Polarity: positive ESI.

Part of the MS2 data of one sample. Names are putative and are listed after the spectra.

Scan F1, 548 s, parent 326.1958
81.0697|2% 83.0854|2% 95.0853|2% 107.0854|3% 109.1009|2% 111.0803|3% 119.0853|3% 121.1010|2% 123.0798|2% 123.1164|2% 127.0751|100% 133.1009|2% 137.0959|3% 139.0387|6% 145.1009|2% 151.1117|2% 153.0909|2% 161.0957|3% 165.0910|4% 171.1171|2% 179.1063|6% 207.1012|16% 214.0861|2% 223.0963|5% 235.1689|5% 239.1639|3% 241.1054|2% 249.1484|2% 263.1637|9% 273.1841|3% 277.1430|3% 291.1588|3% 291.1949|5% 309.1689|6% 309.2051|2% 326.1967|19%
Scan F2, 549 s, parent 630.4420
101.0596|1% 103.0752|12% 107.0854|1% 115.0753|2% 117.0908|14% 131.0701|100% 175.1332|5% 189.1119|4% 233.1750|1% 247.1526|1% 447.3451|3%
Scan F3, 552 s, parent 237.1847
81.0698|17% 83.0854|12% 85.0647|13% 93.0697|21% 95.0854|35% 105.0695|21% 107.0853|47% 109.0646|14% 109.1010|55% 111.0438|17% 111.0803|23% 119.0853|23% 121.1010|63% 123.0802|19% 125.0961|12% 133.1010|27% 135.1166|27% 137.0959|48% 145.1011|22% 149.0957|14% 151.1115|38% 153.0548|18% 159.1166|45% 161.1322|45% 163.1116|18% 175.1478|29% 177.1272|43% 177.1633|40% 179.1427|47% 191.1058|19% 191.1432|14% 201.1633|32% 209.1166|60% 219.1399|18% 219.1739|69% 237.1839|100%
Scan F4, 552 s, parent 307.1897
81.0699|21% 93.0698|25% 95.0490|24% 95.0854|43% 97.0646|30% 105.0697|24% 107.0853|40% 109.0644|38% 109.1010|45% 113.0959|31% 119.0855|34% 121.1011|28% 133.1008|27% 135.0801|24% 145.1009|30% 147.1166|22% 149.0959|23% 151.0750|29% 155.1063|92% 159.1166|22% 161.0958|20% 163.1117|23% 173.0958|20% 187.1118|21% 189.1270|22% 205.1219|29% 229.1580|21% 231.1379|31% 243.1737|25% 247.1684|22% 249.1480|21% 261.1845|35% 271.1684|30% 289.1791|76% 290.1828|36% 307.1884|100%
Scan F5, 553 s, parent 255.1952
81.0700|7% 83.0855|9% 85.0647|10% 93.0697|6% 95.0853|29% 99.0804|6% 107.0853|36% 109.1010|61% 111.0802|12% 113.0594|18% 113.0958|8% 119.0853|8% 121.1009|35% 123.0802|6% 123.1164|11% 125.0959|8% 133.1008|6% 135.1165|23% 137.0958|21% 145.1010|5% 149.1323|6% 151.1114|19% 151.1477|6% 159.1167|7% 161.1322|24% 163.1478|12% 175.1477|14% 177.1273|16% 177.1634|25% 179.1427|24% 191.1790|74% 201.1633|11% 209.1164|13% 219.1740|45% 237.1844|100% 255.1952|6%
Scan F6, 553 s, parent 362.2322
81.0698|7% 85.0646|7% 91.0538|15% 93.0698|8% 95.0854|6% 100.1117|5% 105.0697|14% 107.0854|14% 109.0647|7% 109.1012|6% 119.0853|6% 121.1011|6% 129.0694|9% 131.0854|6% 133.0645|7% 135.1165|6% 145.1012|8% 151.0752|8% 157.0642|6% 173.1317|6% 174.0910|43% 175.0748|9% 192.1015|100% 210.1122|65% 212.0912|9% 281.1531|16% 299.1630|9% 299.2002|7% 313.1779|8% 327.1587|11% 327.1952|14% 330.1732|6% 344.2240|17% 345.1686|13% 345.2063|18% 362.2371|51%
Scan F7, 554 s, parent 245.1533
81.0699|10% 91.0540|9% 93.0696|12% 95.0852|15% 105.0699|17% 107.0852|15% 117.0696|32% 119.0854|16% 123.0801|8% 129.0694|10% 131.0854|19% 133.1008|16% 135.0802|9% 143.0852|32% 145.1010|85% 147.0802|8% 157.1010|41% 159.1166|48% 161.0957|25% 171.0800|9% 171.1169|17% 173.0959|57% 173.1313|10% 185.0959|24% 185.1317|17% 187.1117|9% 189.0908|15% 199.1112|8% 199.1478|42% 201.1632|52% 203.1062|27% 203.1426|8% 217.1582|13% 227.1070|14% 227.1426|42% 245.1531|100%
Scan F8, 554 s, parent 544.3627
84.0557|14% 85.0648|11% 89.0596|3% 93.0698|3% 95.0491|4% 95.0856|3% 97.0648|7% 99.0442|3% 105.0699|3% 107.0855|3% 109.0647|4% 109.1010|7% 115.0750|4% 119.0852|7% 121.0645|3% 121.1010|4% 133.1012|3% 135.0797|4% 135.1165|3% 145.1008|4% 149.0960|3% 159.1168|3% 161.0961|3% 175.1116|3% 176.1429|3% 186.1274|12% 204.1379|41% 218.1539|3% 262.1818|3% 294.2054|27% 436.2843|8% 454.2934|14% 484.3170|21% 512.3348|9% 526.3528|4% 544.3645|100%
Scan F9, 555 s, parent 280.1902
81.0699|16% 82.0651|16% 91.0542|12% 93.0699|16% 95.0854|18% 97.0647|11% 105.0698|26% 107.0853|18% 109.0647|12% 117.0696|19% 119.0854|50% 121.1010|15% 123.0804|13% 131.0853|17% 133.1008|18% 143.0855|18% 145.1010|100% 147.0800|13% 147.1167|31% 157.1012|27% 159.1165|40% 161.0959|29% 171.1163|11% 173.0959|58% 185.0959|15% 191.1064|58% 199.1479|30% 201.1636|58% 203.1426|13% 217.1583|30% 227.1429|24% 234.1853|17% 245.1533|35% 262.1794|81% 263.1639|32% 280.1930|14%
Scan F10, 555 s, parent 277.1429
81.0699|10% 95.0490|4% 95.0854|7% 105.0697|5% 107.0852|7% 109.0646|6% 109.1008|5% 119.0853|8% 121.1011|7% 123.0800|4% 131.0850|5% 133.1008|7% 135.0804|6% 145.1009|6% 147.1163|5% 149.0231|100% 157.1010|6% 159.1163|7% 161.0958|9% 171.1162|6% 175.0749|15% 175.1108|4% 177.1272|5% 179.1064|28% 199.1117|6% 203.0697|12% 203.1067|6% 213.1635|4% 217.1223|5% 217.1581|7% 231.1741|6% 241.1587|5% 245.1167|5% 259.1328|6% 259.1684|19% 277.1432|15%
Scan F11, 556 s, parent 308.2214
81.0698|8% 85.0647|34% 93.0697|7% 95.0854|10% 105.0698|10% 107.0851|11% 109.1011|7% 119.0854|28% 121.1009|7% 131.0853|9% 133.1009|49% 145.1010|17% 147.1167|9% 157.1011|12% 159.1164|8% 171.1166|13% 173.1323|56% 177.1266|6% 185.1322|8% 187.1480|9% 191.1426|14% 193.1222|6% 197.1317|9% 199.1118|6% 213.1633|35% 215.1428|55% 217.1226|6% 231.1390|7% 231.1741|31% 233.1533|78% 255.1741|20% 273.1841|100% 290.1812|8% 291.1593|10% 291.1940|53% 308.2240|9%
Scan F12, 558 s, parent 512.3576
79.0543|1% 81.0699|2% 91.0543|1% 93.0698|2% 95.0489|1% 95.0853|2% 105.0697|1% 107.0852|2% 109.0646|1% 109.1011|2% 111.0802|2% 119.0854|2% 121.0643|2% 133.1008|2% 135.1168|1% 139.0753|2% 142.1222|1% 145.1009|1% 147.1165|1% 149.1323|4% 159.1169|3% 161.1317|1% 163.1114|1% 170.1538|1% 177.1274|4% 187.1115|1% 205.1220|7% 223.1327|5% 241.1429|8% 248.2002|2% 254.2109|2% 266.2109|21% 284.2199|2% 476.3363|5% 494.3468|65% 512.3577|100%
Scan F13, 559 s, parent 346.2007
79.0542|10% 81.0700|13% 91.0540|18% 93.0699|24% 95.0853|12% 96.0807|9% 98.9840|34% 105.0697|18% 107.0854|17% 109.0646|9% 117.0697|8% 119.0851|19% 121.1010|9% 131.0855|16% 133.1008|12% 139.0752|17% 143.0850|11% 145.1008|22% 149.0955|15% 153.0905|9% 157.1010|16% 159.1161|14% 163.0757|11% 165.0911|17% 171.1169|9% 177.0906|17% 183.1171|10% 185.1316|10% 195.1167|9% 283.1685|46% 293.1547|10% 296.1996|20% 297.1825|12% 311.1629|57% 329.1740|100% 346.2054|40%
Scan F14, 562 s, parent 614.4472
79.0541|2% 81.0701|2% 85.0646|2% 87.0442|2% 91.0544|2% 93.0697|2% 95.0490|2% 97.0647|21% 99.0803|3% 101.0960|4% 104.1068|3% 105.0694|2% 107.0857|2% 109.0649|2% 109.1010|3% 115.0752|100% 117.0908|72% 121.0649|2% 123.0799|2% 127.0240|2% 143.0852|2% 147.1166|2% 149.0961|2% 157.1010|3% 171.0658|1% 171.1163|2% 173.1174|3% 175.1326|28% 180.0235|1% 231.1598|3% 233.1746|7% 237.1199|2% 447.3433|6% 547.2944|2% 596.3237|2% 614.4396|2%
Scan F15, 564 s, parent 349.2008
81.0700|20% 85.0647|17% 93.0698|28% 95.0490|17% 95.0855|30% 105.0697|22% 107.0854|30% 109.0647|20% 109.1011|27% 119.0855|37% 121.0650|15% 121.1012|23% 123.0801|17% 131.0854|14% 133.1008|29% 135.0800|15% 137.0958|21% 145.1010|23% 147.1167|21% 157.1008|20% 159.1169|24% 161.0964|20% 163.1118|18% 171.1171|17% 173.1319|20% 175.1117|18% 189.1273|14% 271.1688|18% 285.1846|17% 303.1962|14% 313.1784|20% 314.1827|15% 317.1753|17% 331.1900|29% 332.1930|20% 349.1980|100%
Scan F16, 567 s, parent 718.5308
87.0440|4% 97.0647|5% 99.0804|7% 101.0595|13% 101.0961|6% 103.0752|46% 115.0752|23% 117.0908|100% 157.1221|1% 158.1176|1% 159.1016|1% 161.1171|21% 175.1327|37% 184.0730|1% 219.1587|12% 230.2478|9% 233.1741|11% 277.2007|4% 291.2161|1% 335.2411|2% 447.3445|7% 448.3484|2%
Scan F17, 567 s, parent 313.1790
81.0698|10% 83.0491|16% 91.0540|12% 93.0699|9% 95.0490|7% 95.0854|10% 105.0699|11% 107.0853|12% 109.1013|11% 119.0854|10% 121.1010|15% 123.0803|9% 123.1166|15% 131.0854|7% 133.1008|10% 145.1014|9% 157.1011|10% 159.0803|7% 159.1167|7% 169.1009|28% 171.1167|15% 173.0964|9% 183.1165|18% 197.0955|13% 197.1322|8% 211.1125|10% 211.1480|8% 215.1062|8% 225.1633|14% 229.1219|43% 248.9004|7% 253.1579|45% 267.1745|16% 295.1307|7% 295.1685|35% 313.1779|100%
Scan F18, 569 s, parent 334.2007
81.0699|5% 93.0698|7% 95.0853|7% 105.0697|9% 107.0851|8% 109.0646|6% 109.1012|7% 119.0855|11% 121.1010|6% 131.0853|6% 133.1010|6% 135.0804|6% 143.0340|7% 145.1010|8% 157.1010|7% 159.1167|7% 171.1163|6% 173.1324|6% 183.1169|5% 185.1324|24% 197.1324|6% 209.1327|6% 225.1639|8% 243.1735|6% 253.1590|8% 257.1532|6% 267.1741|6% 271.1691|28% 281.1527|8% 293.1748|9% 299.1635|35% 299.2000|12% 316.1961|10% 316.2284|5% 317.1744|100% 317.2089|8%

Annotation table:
F1 (326.1958): Composition C17H28NO5+; not identified further.
Peak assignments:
127.0751 C7H11O2+
139.0387 C7H7O3+
165.0910 C10H13O2+
179.1063 C11H15O2+
207.1012 C12H15O3+
223.0963 C12H15O4+
235.1689 C15H23O2+
263.1637 C16H23O3+
309.1689 C17H25O5+
326.1967 C17H28NO5+ precursor
F2 (630.4420): Ion C30H64NO12+, likely [M+NH4]+ of C30H60O12; structure open.
Structure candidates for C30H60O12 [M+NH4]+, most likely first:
CC(O)COC(C)COC(C)COC(C)COC(C)COC(C)COC(C)COC(C)COC(C)COC(C)C(=O)O (in silico) (0.09)
CC(O)COC(C)COC(C)COC(C)COC(C)COC(C)COC(C)COC(C)COC(C)COCCC(=O)O (0.06)
none of these (0.85)
Peak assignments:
103.0752 C5H11O2+
117.0908 C6H13O2+
131.0701 C6H11O3+
175.1332 C9H19O3+
F3 (237.1847): Composition C15H25O2+; not identified further. Class: Prenol lipids.
Peak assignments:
81.0698 C6H9+
83.0854 C6H11+
85.0647 C5H9O+
93.0697 C7H9+
95.0854 C7H11+
105.0695 C8H9+
107.0853 C8H11+
109.0646 C7H9O+
109.1010 C8H13+
111.0438 C6H7O2+
111.0803 C7H11O+
119.0853 C9H11+
121.1010 C9H13+
123.0802 C8H11O+
125.0961 C8H13O+
133.1010 C10H13+
135.1166 C10H15+
137.0959 C9H13O+
149.0957 C10H13O+
151.1115 C10H15O+
159.1166 C12H15+
161.1322 C12H17+
163.1116 C11H15O+
175.1478 C13H19+
177.1272 C12H17O+
177.1633 C13H21+
179.1427 C12H19O+
191.1432 C13H19O+
201.1633 C15H21+
219.1739 C15H23O+
237.1839 C15H25O2+ precursor
F4 (307.1897): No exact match. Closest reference: Dihydroartemisinin, CC1CCC2C(C)C(O)OC3OC4(C)CCC1C32OO4 ([M+H-2H2O]+ 249.1485), shifted by +58.0419 (+C3H6O). Ion formula C18H27O4+. The scaffold is a hypothesis.
Peak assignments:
81.0699 C6H9+
93.0698 C7H9+
95.0490 C6H7O+
95.0854 C7H11+
97.0646 C6H9O+
105.0697 C8H9+
107.0853 C8H11+
109.0644 C7H9O+
113.0959 C7H13O+
119.0855 C9H11+
121.1011 C9H13+
133.1008 C10H13+
135.0801 C9H11O+
147.1166 C11H15+
149.0959 C10H13O+
151.0750 C9H11O2+
155.1063 C9H15O2+
161.0958 C11H13O+
163.1117 C11H15O+
173.0958 C12H13O+
189.1270 C13H17O+
205.1219 C13H17O2+
229.1580 C16H21O+
231.1379 C15H19O2+
243.1737 C17H23O+
247.1684 C16H23O2+
249.1480 C15H21O3+
261.1845 C17H25O2+
271.1684 C18H23O2+
289.1791 C18H25O3+
307.1884 C18H27O4+ precursor
F5 (255.1952): Composition C15H27O3+; not identified further.
Peak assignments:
81.0700 C6H9+
83.0855 C6H11+
85.0647 C5H9O+
93.0697 C7H9+
95.0853 C7H11+
99.0804 C6H11O+
107.0853 C8H11+
109.1010 C8H13+
111.0802 C7H11O+
113.0594 C6H9O2+
113.0958 C7H13O+
119.0853 C9H11+
121.1009 C9H13+
123.0802 C8H11O+
123.1164 C9H15+
125.0959 C8H13O+
133.1008 C10H13+
135.1165 C10H15+
137.0958 C9H13O+
149.1323 C11H17+
151.1114 C10H15O+
151.1477 C11H19+
159.1167 C12H15+
161.1322 C12H17+
163.1478 C12H19+
175.1477 C13H19+
177.1273 C12H17O+
177.1634 C13H21+
179.1427 C12H19O+
191.1790 C14H23+
201.1633 C15H21+
219.1740 C15H23O+
237.1844 C15H25O2+
255.1952 C15H27O3+ precursor
F6 (362.2322): Unassigned.
F7 (245.1533): Composition C16H21O2+; not identified further.
Peak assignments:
81.0699 C6H9+
91.0540 C7H7+
93.0696 C7H9+
95.0852 C7H11+
105.0699 C8H9+
107.0852 C8H11+
117.0696 C9H9+
119.0854 C9H11+
123.0801 C8H11O+
129.0694 C10H9+
131.0854 C10H11+
133.1008 C10H13+
135.0802 C9H11O+
143.0852 C11H11+
147.0802 C10H11O+
157.1010 C12H13+
159.1166 C12H15+
161.0957 C11H13O+
171.0800 C12H11O+
171.1169 C13H15+
173.0959 C12H13O+
173.1313 C13H17+
185.0959 C13H13O+
185.1317 C14H17+
187.1117 C13H15O+
189.0908 C12H13O2+
199.1112 C14H15O+
199.1478 C15H19+
201.1632 C15H21+
203.1062 C13H15O2+
203.1426 C14H19O+
217.1582 C15H21O+
227.1426 C16H19O+
245.1531 C16H21O2+ precursor
F8 (544.3627): Tentative composition C32H50NO6+.
Peak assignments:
85.0648 C5H9O+
93.0698 C7H9+
95.0491 C6H7O+
95.0856 C7H11+
97.0648 C6H9O+
99.0442 C5H7O2+
105.0699 C8H9+
107.0855 C8H11+
109.0647 C7H9O+
109.1010 C8H13+
115.0750 C6H11O2+
119.0852 C9H11+
121.0645 C8H9O+
121.1010 C9H13+
133.1012 C10H13+
135.0797 C9H11O+
135.1165 C10H15+
149.0960 C10H13O+
159.1168 C12H15+
161.0961 C11H13O+
175.1116 C12H15O+
176.1429 C12H18N+
186.1274 C13H16N+
204.1379 C13H18NO+
218.1539 C14H20NO+
294.2054 C17H28NO3+
454.2934 C28H40NO4+
484.3170 C30H44O5+•
512.3348 C31H46NO5+
526.3528 C32H48NO5+
544.3645 C32H50NO6+ precursor
F9 (280.1902): Composition C16H26NO3+; not identified further.
Peak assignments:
81.0699 C6H9+
91.0542 C7H7+
93.0699 C7H9+
95.0854 C7H11+
97.0647 C6H9O+
105.0698 C8H9+
107.0853 C8H11+
109.0647 C7H9O+
117.0696 C9H9+
119.0854 C9H11+
121.1010 C9H13+
123.0804 C8H11O+
131.0853 C10H11+
133.1008 C10H13+
143.0855 C11H11+
147.0800 C10H11O+
147.1167 C11H15+
159.1165 C12H15+
161.0959 C11H13O+
171.1163 C13H15+
185.0959 C13H13O+
191.1064 C12H15O2+
199.1479 C15H19+
201.1636 C15H21+
203.1426 C14H19O+
217.1583 C15H21O+
227.1429 C16H19O+
234.1853 C15H24NO+
245.1533 C16H21O2+
262.1794 C16H24NO2+
263.1639 C16H23O3+
280.1930 C16H26NO3+ precursor
F10 (277.1429): Composition C16H21O4+; not identified further.
Peak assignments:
81.0699 C6H9+
95.0490 C6H7O+
95.0854 C7H11+
105.0697 C8H9+
107.0852 C8H11+
109.0646 C7H9O+
109.1008 C8H13+
119.0853 C9H11+
121.1011 C9H13+
123.0800 C8H11O+
131.0850 C10H11+
133.1008 C10H13+
135.0804 C9H11O+
147.1163 C11H15+
149.0231 C8H5O3+
157.1010 C12H13+
159.1163 C12H15+
161.0958 C11H13O+
171.1162 C13H15+
175.0749 C11H11O2+
175.1108 C12H15O+
177.1272 C12H17O+
179.1064 C11H15O2+
199.1117 C14H15O+
203.0697 C12H11O3+
203.1067 C13H15O2+
217.1223 C14H17O2+
245.1167 C15H17O3+
259.1328 C16H19O3+
277.1432 C16H21O4+ precursor
F11 (308.2214): Ion C18H30NO3+, likely [M+NH4]+ of C18H26O3; structure open.
Peak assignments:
81.0698 C6H9+
85.0647 C5H9O+
93.0697 C7H9+
95.0854 C7H11+
105.0698 C8H9+
107.0851 C8H11+
109.1011 C8H13+
119.0854 C9H11+
121.1009 C9H13+
131.0853 C10H11+
133.1009 C10H13+
147.1167 C11H15+
157.1011 C12H13+
159.1164 C12H15+
173.1323 C13H17+
177.1266 C12H17O+
187.1480 C14H19+
191.1426 C13H19O+
193.1222 C12H17O2+
197.1317 C15H17+
213.1633 C16H21+
215.1428 C15H19O+
231.1741 C16H23O+
233.1533 C15H21O2+
255.1741 C18H23O+
273.1841 C18H25O2+
291.1940 C18H27O3+
308.2240 C18H30NO3+ precursor
F12 (512.3576): Ion C28H50NO7+, likely [M+H]+ of C28H49NO7; structure open.
Peak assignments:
149.1323 C11H17+
159.1169 C12H15+
177.1274 C12H17O+
205.1220 C13H17O2+
223.1327 C13H19O3+
241.1429 C13H21O4+
266.2109 C16H28NO2+
476.3363 C28H46NO5+
494.3468 C28H48NO6+
512.3577 C28H50NO7+ precursor
F13 (346.2007): Composition C20H28NO4+; not identified further.
Peak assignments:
79.0542 C6H7+
81.0700 C6H9+
91.0540 C7H7+
93.0699 C7H9+
95.0853 C7H11+
105.0697 C8H9+
107.0854 C8H11+
109.0646 C7H9O+
117.0697 C9H9+
119.0851 C9H11+
121.1010 C9H13+
131.0855 C10H11+
133.1008 C10H13+
139.0752 C8H11O2+
143.0850 C11H11+
149.0955 C10H13O+
153.0905 C9H13O2+
157.1010 C12H13+
159.1161 C12H15+
163.0757 C10H11O2+
165.0911 C10H13O2+
171.1169 C13H15+
177.0906 C11H13O2+
183.1171 C14H15+
185.1316 C14H17+
195.1167 C15H15+
283.1685 C19H23O2+
311.1629 C20H23O3+
329.1740 C20H25O4+
F14 (614.4472): Ion C30H64NO11+, likely [M+NH4]+ of C30H60O11; structure open. Class: Organooxygen compounds.
Structure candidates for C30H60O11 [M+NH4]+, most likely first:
CC(O)COC(C)COC(C)COC(C)COC(C)COC(C)COC(C)COC(C)COC(C)COCC1CO1 (in silico) (0.14)
CC(CO)OCC(C)OCC(C)OCC(C)OCC(C)OCC(C)OCC(C)OCC(C)OCC(C)OCC1CO1 (in silico) (0.03)
none of these (0.83)
Peak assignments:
97.0647 C6H9O+
115.0752 C6H11O2+
117.0908 C6H13O2+
175.1326 C9H19O3+
233.1746 C12H25O4+
614.4396 C30H64NO11+ precursor
F15 (349.2008): No annotation.
F16 (718.5308): Ion C35H76NO13+, likely [M+NH4]+ of C35H72O13; structure open.
Structure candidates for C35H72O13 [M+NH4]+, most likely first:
CC(O)COC(C)COC(C)COC(C)COC(C)COC(C)COC(C)COC(C)COC(C)COC(C)COC(C)COCCO (in silico) (0.13)
CC(CO)OCC(C)OCC(C)OCC(C)OCC(C)OCC(C)OCC(C)OCC(C)OCC(C)OCC(C)OCC(C)OCCO (in silico) (0.05)
none of these (0.82)
Peak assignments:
97.0647 C6H9O+
99.0804 C6H11O+
101.0595 C5H9O2+
101.0961 C6H13O+
103.0752 C5H11O2+
115.0752 C6H11O2+
117.0908 C6H13O2+
161.1171 C8H17O3+
175.1327 C9H19O3+
219.1587 C11H23O4+
230.2478 C14H32NO+
233.1741 C12H25O4+
277.2007 C14H29O5+
F17 (313.1790): Composition C20H25O3+; not identified further.
Peak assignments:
81.0698 C6H9+
83.0491 C5H7O+
91.0540 C7H7+
93.0699 C7H9+
95.0490 C6H7O+
95.0854 C7H11+
105.0699 C8H9+
107.0853 C8H11+
109.1013 C8H13+
119.0854 C9H11+
121.1010 C9H13+
123.0803 C8H11O+
123.1166 C9H15+
131.0854 C10H11+
133.1008 C10H13+
157.1011 C12H13+
159.0803 C11H11O+
159.1167 C12H15+
169.1009 C13H13+
171.1167 C13H15+
173.0964 C12H13O+
183.1165 C14H15+
197.0955 C14H13O+
197.1322 C15H17+
211.1480 C16H19+
215.1062 C14H15O2+
225.1633 C17H21+
229.1219 C15H17O2+
253.1579 C18H21O+
267.1745 C19H23O+
295.1685 C20H23O2+
313.1779 C20H25O3+ precursor
F18 (334.2007): Ion C19H28NO4+, likely [M+NH4]+ of C19H24O4; structure open.
Peak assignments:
81.0699 C6H9+
93.0698 C7H9+
95.0853 C7H11+
105.0697 C8H9+
107.0851 C8H11+
109.0646 C7H9O+
109.1012 C8H13+
119.0855 C9H11+
121.1010 C9H13+
131.0853 C10H11+
133.1010 C10H13+
135.0804 C9H11O+
143.0340 C6H7O4+
157.1010 C12H13+
159.1167 C12H15+
171.1163 C13H15+
173.1324 C13H17+
183.1169 C14H15+
185.1324 C14H17+
197.1324 C15H17+
209.1327 C16H17+
225.1639 C17H21+
243.1735 C17H23O+
253.1590 C18H21O+
257.1532 C17H21O2+
271.1691 C18H23O2+
281.1527 C19H21O2+
293.1748 C17H25O4+
299.1635 C19H23O3+
317.1744 C19H25O4+
